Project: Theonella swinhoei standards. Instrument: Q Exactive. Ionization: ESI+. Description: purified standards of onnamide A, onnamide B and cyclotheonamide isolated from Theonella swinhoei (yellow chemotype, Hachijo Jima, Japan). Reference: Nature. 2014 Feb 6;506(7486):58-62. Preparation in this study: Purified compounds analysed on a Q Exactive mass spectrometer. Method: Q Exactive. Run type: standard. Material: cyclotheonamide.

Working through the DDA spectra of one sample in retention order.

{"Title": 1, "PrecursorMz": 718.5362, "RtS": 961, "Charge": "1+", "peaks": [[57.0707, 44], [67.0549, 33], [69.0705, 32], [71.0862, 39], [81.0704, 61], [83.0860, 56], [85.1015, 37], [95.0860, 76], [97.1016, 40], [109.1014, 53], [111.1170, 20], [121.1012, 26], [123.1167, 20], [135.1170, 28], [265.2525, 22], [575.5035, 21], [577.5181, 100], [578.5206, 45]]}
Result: Fragments are those of a phosphatidylethanolamine. Mass fits PE 34:1, C39H76NO8P, as [M+H]+.
Assigned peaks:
- 57.0707: C4H9+
- 67.0549: C5H7+
- 69.0705: C5H9+
- 71.0862: C5H11+
- 81.0704: C6H9+
- 83.0860: C6H11+
- 85.1015: C6H13+
- 95.0860: C7H11+
- 97.1016: C7H13+
- 109.1014: C8H13+
- 111.1170: C8H15+
- 121.1012: C9H13+
- 123.1167: C9H15+
- 135.1170: C10H15+
- 265.2525: C18H33O+
- 575.5035: C37H67O4+ loss of C2H10NO4P
- 577.5181: C37H69O4+ loss of C2H8NO4P

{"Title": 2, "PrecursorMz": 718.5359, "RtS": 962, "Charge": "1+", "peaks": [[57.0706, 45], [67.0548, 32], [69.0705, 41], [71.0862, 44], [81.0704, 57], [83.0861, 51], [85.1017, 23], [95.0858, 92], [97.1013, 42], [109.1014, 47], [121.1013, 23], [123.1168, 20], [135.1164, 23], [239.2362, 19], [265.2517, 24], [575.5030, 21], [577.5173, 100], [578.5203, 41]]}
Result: Lipid: PE 34:1 (C39H76NO8P, [M+H]+).
Assigned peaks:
- 57.0706: C4H9+
- 67.0548: C5H7+
- 69.0705: C5H9+
- 71.0862: C5H11+
- 81.0704: C6H9+
- 83.0861: C6H11+
- 85.1017: C6H13+
- 95.0858: C7H11+
- 97.1013: C7H13+
- 109.1014: C8H13+
- 121.1013: C9H13+
- 123.1168: C9H15+
- 135.1164: C10H15+
- 575.5030: C37H67O4+ loss of C2H10NO4P

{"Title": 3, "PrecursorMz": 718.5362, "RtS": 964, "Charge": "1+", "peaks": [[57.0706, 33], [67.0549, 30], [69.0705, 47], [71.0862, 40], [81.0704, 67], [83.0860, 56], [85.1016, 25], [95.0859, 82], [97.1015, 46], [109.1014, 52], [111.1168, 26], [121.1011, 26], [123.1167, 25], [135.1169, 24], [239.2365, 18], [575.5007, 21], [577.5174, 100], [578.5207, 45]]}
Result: Lipid: PE 34:1 (C39H76NO8P, [M+H]+).
Assigned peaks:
- 57.0706: C4H9+
- 67.0549: C5H7+
- 69.0705: C5H9+
- 71.0862: C5H11+
- 81.0704: C6H9+
- 83.0860: C6H11+
- 85.1016: C6H13+
- 95.0859: C7H11+
- 97.1015: C7H13+
- 109.1014: C8H13+
- 111.1168: C8H15+
- 121.1011: C9H13+
- 123.1167: C9H15+
- 135.1169: C10H15+
- 239.2365: C16H31O+

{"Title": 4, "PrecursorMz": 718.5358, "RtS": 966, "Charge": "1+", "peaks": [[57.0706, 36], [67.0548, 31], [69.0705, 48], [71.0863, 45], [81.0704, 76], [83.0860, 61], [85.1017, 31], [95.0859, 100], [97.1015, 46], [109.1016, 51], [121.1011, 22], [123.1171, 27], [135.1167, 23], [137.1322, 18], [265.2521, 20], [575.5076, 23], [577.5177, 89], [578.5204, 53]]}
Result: phosphatidylethanolamine; PE 34:1; C39H76NO8P; [M+H]+.
Assigned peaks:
- 57.0706: C4H9+
- 67.0548: C5H7+
- 69.0705: C5H9+
- 71.0863: C5H11+
- 81.0704: C6H9+
- 83.0860: C6H11+
- 85.1017: C6H13+
- 95.0859: C7H11+
- 97.1015: C7H13+
- 109.1016: C8H13+
- 121.1011: C9H13+
- 123.1171: C9H15+
- 135.1167: C10H15+
- 137.1322: C10H17+
- 265.2521: C18H33O+
- 577.5177: C37H69O4+ loss of C2H8NO4P

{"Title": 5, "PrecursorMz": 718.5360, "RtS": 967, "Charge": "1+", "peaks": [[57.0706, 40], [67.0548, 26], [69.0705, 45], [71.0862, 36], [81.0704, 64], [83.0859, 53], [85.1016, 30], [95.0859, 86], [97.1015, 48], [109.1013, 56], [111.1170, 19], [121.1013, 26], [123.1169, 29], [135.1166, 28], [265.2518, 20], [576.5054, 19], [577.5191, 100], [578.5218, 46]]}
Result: Fragments are those of a phosphatidylethanolamine. Mass fits PE 34:1, C39H76NO8P, as [M+H]+. Sum composition; the individual chains are not resolved.
Assigned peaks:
- 57.0706: C4H9+
- 67.0548: C5H7+
- 69.0705: C5H9+
- 71.0862: C5H11+
- 81.0704: C6H9+
- 83.0859: C6H11+
- 85.1016: C6H13+
- 95.0859: C7H11+
- 97.1015: C7H13+
- 109.1013: C8H13+
- 111.1170: C8H15+
- 121.1013: C9H13+
- 123.1169: C9H15+
- 135.1166: C10H15+
- 577.5191: C37H69O4+ loss of C2H8NO4P

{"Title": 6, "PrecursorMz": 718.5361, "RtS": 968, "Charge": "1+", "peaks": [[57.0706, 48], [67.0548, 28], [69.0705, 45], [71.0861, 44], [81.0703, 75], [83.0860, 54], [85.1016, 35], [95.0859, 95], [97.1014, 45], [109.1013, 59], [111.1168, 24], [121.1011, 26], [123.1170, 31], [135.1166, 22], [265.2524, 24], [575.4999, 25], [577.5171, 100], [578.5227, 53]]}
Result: Fragments are those of a phosphatidylethanolamine. Mass fits PE 34:1, C39H76NO8P, as [M+H]+.
Assigned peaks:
- 57.0706: C4H9+
- 67.0548: C5H7+
- 69.0705: C5H9+
- 71.0861: C5H11+
- 81.0703: C6H9+
- 83.0860: C6H11+
- 85.1016: C6H13+
- 95.0859: C7H11+
- 97.1014: C7H13+
- 109.1013: C8H13+
- 111.1168: C8H15+
- 121.1011: C9H13+
- 123.1170: C9H15+
- 135.1166: C10H15+
- 265.2524: C18H33O+

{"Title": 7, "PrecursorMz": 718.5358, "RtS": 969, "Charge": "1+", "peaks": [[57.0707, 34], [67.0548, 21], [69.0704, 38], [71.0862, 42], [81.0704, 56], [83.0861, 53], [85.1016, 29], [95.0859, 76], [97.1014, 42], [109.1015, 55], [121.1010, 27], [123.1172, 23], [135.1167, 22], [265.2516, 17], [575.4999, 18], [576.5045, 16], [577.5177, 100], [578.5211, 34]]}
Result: Level 3: PE 34:1 | C39H76NO8P | [M+H]+.
Assigned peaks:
- 57.0707: C4H9+
- 67.0548: C5H7+
- 69.0704: C5H9+
- 71.0862: C5H11+
- 81.0704: C6H9+
- 83.0861: C6H11+
- 85.1016: C6H13+
- 95.0859: C7H11+
- 97.1014: C7H13+
- 109.1015: C8H13+
- 121.1010: C9H13+
- 123.1172: C9H15+
- 135.1167: C10H15+
- 577.5177: C37H69O4+ loss of C2H8NO4P

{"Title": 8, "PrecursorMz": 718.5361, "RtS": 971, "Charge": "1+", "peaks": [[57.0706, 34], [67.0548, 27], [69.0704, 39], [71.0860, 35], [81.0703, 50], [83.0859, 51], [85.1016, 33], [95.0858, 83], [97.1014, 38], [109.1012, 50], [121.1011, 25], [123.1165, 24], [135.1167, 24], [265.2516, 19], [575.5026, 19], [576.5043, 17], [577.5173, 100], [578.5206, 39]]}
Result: PE 34:1, C39H76NO8P, [M+H]+; phosphatidylethanolamine by its class-specific fragments. Only the total of carbons and double bonds is known.
Assigned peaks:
- 57.0706: C4H9+
- 67.0548: C5H7+
- 69.0704: C5H9+
- 71.0860: C5H11+
- 81.0703: C6H9+
- 83.0859: C6H11+
- 85.1016: C6H13+
- 95.0858: C7H11+
- 97.1014: C7H13+
- 109.1012: C8H13+
- 121.1011: C9H13+
- 123.1165: C9H15+
- 135.1167: C10H15+
- 575.5026: C37H67O4+ loss of C2H10NO4P

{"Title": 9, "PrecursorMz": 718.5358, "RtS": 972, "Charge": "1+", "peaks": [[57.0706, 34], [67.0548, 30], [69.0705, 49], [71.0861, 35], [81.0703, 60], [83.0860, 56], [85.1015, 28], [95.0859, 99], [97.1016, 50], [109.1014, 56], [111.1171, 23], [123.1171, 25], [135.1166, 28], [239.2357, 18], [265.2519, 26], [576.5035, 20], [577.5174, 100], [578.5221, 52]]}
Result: phosphatidylethanolamine; PE 34:1; C39H76NO8P; [M+H]+.
Assigned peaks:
- 57.0706: C4H9+
- 67.0548: C5H7+
- 69.0705: C5H9+
- 71.0861: C5H11+
- 81.0703: C6H9+
- 83.0860: C6H11+
- 85.1015: C6H13+
- 95.0859: C7H11+
- 97.1016: C7H13+
- 109.1014: C8H13+
- 111.1171: C8H15+
- 123.1171: C9H15+
- 135.1166: C10H15+

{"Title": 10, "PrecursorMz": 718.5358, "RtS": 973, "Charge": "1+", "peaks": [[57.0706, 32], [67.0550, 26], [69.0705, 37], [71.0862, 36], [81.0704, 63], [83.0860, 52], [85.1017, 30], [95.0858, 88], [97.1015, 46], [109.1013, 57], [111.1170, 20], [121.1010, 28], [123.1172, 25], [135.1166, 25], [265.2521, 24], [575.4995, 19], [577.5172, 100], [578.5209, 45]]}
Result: Level 3: PE 34:1 | C39H76NO8P | [M+H]+.
Assigned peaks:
- 57.0706: C4H9+
- 67.0550: C5H7+
- 69.0705: C5H9+
- 71.0862: C5H11+
- 81.0704: C6H9+
- 83.0860: C6H11+
- 85.1017: C6H13+
- 95.0858: C7H11+
- 97.1015: C7H13+
- 109.1013: C8H13+
- 111.1170: C8H15+
- 121.1010: C9H13+
- 123.1172: C9H15+
- 135.1166: C10H15+
- 265.2521: C18H33O+

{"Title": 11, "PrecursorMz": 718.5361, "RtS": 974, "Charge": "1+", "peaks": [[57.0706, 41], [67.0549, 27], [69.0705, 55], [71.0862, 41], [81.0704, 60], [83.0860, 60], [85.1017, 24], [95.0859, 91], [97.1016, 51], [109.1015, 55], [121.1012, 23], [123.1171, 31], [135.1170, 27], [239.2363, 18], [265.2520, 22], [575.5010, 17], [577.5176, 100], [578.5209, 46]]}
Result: Lipid: PE 34:1 (C39H76NO8P, [M+H]+).
Assigned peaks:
- 57.0706: C4H9+
- 67.0549: C5H7+
- 69.0705: C5H9+
- 71.0862: C5H11+
- 81.0704: C6H9+
- 83.0860: C6H11+
- 85.1017: C6H13+
- 95.0859: C7H11+
- 97.1016: C7H13+
- 109.1015: C8H13+
- 121.1012: C9H13+
- 123.1171: C9H15+
- 135.1170: C10H15+
- 265.2520: C18H33O+
- 577.5176: C37H69O4+ loss of C2H8NO4P

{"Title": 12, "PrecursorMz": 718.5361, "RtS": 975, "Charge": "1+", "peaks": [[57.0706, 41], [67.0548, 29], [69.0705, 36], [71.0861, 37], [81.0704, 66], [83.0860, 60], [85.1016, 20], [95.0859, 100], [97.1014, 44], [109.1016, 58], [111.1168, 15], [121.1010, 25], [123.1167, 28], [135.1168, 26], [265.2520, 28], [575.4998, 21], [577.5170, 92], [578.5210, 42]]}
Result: Ion formula C39H77NO8P+; adduct and structure open. Estimated probability 1.00.
Assigned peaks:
- 57.0706: C4H9+
- 67.0548: C5H7+
- 69.0705: C5H9+
- 71.0861: C5H11+
- 81.0704: C6H9+
- 83.0860: C6H11+
- 85.1016: C6H13+
- 95.0859: C7H11+
- 97.1014: C7H13+
- 109.1016: C8H13+
- 111.1168: C8H15+
- 121.1010: C9H13+
- 123.1167: C9H15+
- 135.1168: C10H15+
- 265.2520: C18H33O+

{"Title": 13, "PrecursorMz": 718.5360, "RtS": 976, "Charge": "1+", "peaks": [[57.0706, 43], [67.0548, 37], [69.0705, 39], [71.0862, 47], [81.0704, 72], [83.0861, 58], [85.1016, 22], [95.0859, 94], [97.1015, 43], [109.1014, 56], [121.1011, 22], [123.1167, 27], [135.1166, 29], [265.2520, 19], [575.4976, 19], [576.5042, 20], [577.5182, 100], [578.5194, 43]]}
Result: Level 3: PE 34:1 | C39H76NO8P | [M+H]+.
Assigned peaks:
- 57.0706: C4H9+
- 67.0548: C5H7+
- 69.0705: C5H9+
- 71.0862: C5H11+
- 81.0704: C6H9+
- 83.0861: C6H11+
- 85.1016: C6H13+
- 95.0859: C7H11+
- 97.1015: C7H13+
- 109.1014: C8H13+
- 121.1011: C9H13+
- 123.1167: C9H15+
- 135.1166: C10H15+
- 265.2520: C18H33O+
- 577.5182: C37H69O4+ loss of C2H8NO4P

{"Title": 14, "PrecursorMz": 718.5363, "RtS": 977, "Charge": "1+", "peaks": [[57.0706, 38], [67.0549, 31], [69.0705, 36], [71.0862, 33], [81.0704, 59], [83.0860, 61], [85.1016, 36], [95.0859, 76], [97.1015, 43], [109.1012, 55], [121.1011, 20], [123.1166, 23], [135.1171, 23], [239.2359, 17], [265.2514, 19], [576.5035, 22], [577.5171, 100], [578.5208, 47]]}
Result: PE 34:1, C39H76NO8P, [M+H]+; phosphatidylethanolamine by its class-specific fragments.
Assigned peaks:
- 57.0706: C4H9+
- 67.0549: C5H7+
- 69.0705: C5H9+
- 71.0862: C5H11+
- 81.0704: C6H9+
- 83.0860: C6H11+
- 85.1016: C6H13+
- 95.0859: C7H11+
- 97.1015: C7H13+
- 109.1012: C8H13+
- 121.1011: C9H13+
- 123.1166: C9H15+
- 135.1171: C10H15+

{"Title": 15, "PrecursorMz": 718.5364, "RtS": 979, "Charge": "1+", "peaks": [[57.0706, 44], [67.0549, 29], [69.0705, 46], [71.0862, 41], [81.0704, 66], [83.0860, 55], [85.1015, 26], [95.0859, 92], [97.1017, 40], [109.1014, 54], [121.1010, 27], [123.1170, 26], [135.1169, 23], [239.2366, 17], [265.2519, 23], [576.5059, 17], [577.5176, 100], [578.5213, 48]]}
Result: Lipid: PE 34:1 (C39H76NO8P, [M+H]+). Sum composition; the individual chains are not resolved.
Assigned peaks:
- 57.0706: C4H9+
- 67.0549: C5H7+
- 69.0705: C5H9+
- 71.0862: C5H11+
- 81.0704: C6H9+
- 83.0860: C6H11+
- 85.1015: C6H13+
- 95.0859: C7H11+
- 97.1017: C7H13+
- 109.1014: C8H13+
- 121.1010: C9H13+
- 123.1170: C9H15+
- 135.1169: C10H15+
- 239.2366: C16H31O+
- 577.5176: C37H69O4+ loss of C2H8NO4P

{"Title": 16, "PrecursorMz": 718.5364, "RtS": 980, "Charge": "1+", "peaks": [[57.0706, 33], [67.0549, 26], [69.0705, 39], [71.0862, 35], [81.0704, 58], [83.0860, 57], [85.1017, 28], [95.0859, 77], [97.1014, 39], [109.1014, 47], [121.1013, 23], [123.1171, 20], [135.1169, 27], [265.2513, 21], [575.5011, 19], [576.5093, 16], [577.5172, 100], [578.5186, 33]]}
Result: PE 34:1, C39H76NO8P, [M+H]+; phosphatidylethanolamine by its class-specific fragments.
Assigned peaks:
- 57.0706: C4H9+
- 67.0549: C5H7+
- 69.0705: C5H9+
- 71.0862: C5H11+
- 81.0704: C6H9+
- 83.0860: C6H11+
- 85.1017: C6H13+
- 95.0859: C7H11+
- 97.1014: C7H13+
- 109.1014: C8H13+
- 121.1013: C9H13+
- 123.1171: C9H15+
- 135.1169: C10H15+

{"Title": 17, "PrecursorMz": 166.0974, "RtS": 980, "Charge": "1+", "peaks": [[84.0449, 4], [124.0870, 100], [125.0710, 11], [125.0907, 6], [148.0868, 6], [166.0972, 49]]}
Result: Likely formula C8H11N3O ([M+H]+, ion C8H12N3O+). Class: Organonitrogen compounds. Estimated probability 1.00.
Assigned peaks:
- 84.0449: C4H6NO+ loss of C4H6N2
- 124.0870: C6H10N3+ loss of C2H2O
- 125.0710: C6H9N2O+ loss of C2H3N
- 148.0868: C8H10N3+ loss of H2O
- 166.0972: C8H12N3O+ (precursor)
Candidates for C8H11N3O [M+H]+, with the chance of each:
- N-(4,6-dimethylpyrimidin-2-yl)acetamide, CC(=O)Nc1nc(C)cc(C)n1, p=0.05
- N-(2,5-dimethylpyrimidin-4-yl)acetamide, CC(=O)Nc1nc(C)ncc1C (in silico), p=0.05
- something else, p=0.90

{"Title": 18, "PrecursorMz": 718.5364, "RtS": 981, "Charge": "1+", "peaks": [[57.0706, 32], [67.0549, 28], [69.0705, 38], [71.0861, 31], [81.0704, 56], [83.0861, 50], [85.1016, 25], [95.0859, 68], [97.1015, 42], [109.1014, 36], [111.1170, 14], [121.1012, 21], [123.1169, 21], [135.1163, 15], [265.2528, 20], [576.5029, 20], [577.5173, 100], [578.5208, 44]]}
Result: phosphatidylethanolamine; PE 34:1; C39H76NO8P; [M+H]+.
Assigned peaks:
- 57.0706: C4H9+
- 67.0549: C5H7+
- 69.0705: C5H9+
- 71.0861: C5H11+
- 81.0704: C6H9+
- 83.0861: C6H11+
- 85.1016: C6H13+
- 95.0859: C7H11+
- 97.1015: C7H13+
- 109.1014: C8H13+
- 111.1170: C8H15+
- 121.1012: C9H13+
- 123.1169: C9H15+
- 135.1163: C10H15+
- 265.2528: C18H33O+

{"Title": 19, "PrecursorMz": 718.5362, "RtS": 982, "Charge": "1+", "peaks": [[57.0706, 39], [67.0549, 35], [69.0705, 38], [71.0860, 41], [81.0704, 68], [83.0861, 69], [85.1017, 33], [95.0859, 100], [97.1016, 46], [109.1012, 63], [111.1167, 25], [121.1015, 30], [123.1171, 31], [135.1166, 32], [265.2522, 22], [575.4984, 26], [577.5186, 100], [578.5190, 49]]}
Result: Level 3: PE 34:1 | C39H76NO8P | [M+H]+.
Assigned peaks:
- 57.0706: C4H9+
- 67.0549: C5H7+
- 69.0705: C5H9+
- 71.0860: C5H11+
- 81.0704: C6H9+
- 83.0861: C6H11+
- 85.1017: C6H13+
- 95.0859: C7H11+
- 97.1016: C7H13+
- 109.1012: C8H13+
- 111.1167: C8H15+
- 121.1015: C9H13+
- 123.1171: C9H15+
- 135.1166: C10H15+
- 265.2522: C18H33O+
- 577.5186: C37H69O4+ loss of C2H8NO4P

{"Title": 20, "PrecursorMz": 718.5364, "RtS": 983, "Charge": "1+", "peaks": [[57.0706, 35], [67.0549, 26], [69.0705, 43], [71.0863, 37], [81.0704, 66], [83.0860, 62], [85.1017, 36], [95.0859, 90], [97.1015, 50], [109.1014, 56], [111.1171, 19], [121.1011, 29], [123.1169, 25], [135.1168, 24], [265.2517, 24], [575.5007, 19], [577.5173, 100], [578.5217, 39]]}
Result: PE 34:1, C39H76NO8P, [M+H]+; phosphatidylethanolamine by its class-specific fragments.
Assigned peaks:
- 57.0706: C4H9+
- 67.0549: C5H7+
- 69.0705: C5H9+
- 71.0863: C5H11+
- 81.0704: C6H9+
- 83.0860: C6H11+
- 85.1017: C6H13+
- 95.0859: C7H11+
- 97.1015: C7H13+
- 109.1014: C8H13+
- 111.1171: C8H15+
- 121.1011: C9H13+
- 123.1169: C9H15+
- 135.1168: C10H15+

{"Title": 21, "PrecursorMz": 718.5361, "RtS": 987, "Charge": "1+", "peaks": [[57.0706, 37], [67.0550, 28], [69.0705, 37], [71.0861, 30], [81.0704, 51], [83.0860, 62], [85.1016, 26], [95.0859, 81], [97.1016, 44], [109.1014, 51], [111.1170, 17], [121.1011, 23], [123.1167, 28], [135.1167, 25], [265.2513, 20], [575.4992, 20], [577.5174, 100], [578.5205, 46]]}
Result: Lipid: PE 34:1 (C39H76NO8P, [M+H]+).
Assigned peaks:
- 57.0706: C4H9+
- 67.0550: C5H7+
- 69.0705: C5H9+
- 71.0861: C5H11+
- 81.0704: C6H9+
- 83.0860: C6H11+
- 85.1016: C6H13+
- 95.0859: C7H11+
- 97.1016: C7H13+
- 109.1014: C8H13+
- 111.1170: C8H15+
- 121.1011: C9H13+
- 123.1167: C9H15+
- 135.1167: C10H15+

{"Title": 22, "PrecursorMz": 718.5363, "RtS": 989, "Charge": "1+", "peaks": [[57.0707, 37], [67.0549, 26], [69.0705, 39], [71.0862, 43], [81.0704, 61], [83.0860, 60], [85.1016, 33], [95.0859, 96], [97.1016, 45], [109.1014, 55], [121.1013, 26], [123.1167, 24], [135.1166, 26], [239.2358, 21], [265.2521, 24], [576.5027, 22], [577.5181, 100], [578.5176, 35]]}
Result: [M+H]+ of PE 34:1, C39H76NO8P (rule-based lipid annotation).
Assigned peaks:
- 57.0707: C4H9+
- 67.0549: C5H7+
- 69.0705: C5H9+
- 71.0862: C5H11+
- 81.0704: C6H9+
- 83.0860: C6H11+
- 85.1016: C6H13+
- 95.0859: C7H11+
- 97.1016: C7H13+
- 109.1014: C8H13+
- 121.1013: C9H13+
- 123.1167: C9H15+
- 135.1166: C10H15+
- 265.2521: C18H33O+
- 576.5027: C36H66NO4+ loss of C3H11O4P
- 577.5181: C37H69O4+ loss of C2H8NO4P
- 578.5176: C36H68NO4+ loss of C3H9O4P

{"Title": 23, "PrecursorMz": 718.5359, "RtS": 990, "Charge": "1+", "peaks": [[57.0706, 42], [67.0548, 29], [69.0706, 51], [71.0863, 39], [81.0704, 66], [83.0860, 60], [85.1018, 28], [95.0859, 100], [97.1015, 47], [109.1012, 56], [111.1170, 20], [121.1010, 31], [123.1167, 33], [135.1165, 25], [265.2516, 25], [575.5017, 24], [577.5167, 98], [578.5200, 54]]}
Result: [M+H]+ of PE 34:1, C39H76NO8P (rule-based lipid annotation).
Assigned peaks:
- 57.0706: C4H9+
- 67.0548: C5H7+
- 69.0706: C5H9+
- 71.0863: C5H11+
- 81.0704: C6H9+
- 83.0860: C6H11+
- 85.1018: C6H13+
- 95.0859: C7H11+
- 97.1015: C7H13+
- 109.1012: C8H13+
- 111.1170: C8H15+
- 121.1010: C9H13+
- 123.1167: C9H15+
- 135.1165: C10H15+

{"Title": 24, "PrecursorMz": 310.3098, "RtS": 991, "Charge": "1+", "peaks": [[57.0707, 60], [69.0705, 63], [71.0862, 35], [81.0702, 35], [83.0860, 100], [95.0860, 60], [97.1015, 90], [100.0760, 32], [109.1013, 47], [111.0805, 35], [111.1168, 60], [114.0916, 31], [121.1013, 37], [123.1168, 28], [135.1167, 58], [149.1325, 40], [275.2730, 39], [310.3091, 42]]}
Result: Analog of FA 22:1 amide; mass difference -28.0313, -C2H4. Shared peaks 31, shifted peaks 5. Likely C20H39NO, observed as [M+H]+. Probably C2H4 fewer (chain two carbons shorter); the site is not known.
Assigned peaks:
- 57.0707: C4H9+
- 69.0705: C5H9+
- 71.0862: C5H11+
- 81.0702: C6H9+
- 83.0860: C6H11+
- 95.0860: C7H11+
- 97.1015: C7H13+
- 100.0760: C5H10NO+
- 109.1013: C8H13+
- 111.0805: C7H11O+ loss of C13H29N
- 111.1168: C8H15+ loss of C12H25NO
- 114.0916: C6H12NO+ loss of C14H28
- 121.1013: C9H13+ loss of C11H27NO
- 123.1168: C9H15+ loss of C11H25NO
- 135.1167: C10H15+ loss of C10H25NO
- 149.1325: C11H17+ loss of C9H23NO
- 275.2730: C20H35+ loss of H2O + NH3
- 310.3091: C20H40NO+ (precursor)

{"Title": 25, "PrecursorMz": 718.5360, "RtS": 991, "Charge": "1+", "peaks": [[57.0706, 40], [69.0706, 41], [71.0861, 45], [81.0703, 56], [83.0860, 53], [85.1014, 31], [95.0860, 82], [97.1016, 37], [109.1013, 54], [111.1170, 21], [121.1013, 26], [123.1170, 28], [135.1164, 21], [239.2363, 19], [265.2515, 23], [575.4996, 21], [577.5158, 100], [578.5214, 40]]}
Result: [M+H]+ of PE 34:1, C39H76NO8P (rule-based lipid annotation).
Assigned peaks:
- 57.0706: C4H9+
- 69.0706: C5H9+
- 71.0861: C5H11+
- 81.0703: C6H9+
- 83.0860: C6H11+
- 85.1014: C6H13+
- 95.0860: C7H11+
- 97.1016: C7H13+
- 109.1013: C8H13+
- 111.1170: C8H15+
- 121.1013: C9H13+
- 123.1170: C9H15+
- 135.1164: C10H15+
- 239.2363: C16H31O+

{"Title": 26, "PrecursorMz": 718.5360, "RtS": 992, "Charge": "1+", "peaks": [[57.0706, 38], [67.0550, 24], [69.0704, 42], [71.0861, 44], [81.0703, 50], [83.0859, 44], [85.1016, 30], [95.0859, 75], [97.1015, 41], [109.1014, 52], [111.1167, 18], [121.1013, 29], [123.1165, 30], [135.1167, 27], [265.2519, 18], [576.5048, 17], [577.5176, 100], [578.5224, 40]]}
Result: Level 3: PE 34:1 | C39H76NO8P | [M+H]+.
Assigned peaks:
- 57.0706: C4H9+
- 67.0550: C5H7+
- 69.0704: C5H9+
- 71.0861: C5H11+
- 81.0703: C6H9+
- 83.0859: C6H11+
- 85.1016: C6H13+
- 95.0859: C7H11+
- 97.1015: C7H13+
- 109.1014: C8H13+
- 111.1167: C8H15+
- 121.1013: C9H13+
- 123.1165: C9H15+
- 135.1167: C10H15+
- 265.2519: C18H33O+
- 577.5176: C37H69O4+ loss of C2H8NO4P

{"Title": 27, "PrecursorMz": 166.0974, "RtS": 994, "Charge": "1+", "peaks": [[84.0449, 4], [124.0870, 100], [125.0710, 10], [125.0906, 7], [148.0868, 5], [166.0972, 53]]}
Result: Likely formula C8H11N3O ([M+H]+, ion C8H12N3O+). Class: Organonitrogen compounds. Estimated probability 1.00.
Assigned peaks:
- 84.0449: C4H6NO+ loss of C4H6N2
- 124.0870: C6H10N3+ loss of C2H2O
- 125.0710: C6H9N2O+ loss of C2H3N
- 148.0868: C8H10N3+ loss of H2O
- 166.0972: C8H12N3O+ (precursor)
Candidates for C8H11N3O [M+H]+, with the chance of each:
- N-(4,6-dimethylpyrimidin-2-yl)acetamide, CC(=O)Nc1nc(C)cc(C)n1, p=0.05
- N-(2,5-dimethylpyrimidin-4-yl)acetamide, CC(=O)Nc1nc(C)ncc1C (in silico), p=0.05
- something else, p=0.90

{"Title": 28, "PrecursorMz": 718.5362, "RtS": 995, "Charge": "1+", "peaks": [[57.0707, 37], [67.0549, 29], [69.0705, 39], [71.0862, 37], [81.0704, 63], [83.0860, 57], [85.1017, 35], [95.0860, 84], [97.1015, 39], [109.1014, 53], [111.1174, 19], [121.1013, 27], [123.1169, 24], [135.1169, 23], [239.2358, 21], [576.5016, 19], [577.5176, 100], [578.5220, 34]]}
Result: PE 34:1, C39H76NO8P, [M+H]+; phosphatidylethanolamine by its class-specific fragments.
Assigned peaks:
- 57.0707: C4H9+
- 67.0549: C5H7+
- 69.0705: C5H9+
- 71.0862: C5H11+
- 81.0704: C6H9+
- 83.0860: C6H11+
- 85.1017: C6H13+
- 95.0860: C7H11+
- 97.1015: C7H13+
- 109.1014: C8H13+
- 111.1174: C8H15+
- 121.1013: C9H13+
- 123.1169: C9H15+
- 135.1169: C10H15+
- 576.5016: C36H66NO4+ loss of C3H11O4P
- 577.5176: C37H69O4+ loss of C2H8NO4P

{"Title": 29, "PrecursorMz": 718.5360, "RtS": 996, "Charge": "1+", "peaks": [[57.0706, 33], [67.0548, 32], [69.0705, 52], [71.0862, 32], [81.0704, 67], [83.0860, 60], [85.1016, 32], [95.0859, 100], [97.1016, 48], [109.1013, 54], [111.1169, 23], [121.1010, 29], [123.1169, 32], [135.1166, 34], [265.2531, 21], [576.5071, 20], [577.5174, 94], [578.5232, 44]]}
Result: Fragments are those of a phosphatidylethanolamine. Mass fits PE 34:1, C39H76NO8P, as [M+H]+. Sum composition; the individual chains are not resolved.
Assigned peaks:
- 57.0706: C4H9+
- 67.0548: C5H7+
- 69.0705: C5H9+
- 71.0862: C5H11+
- 81.0704: C6H9+
- 83.0860: C6H11+
- 85.1016: C6H13+
- 95.0859: C7H11+
- 97.1016: C7H13+
- 109.1013: C8H13+
- 111.1169: C8H15+
- 121.1010: C9H13+
- 123.1169: C9H15+
- 135.1166: C10H15+
- 265.2531: C18H33O+
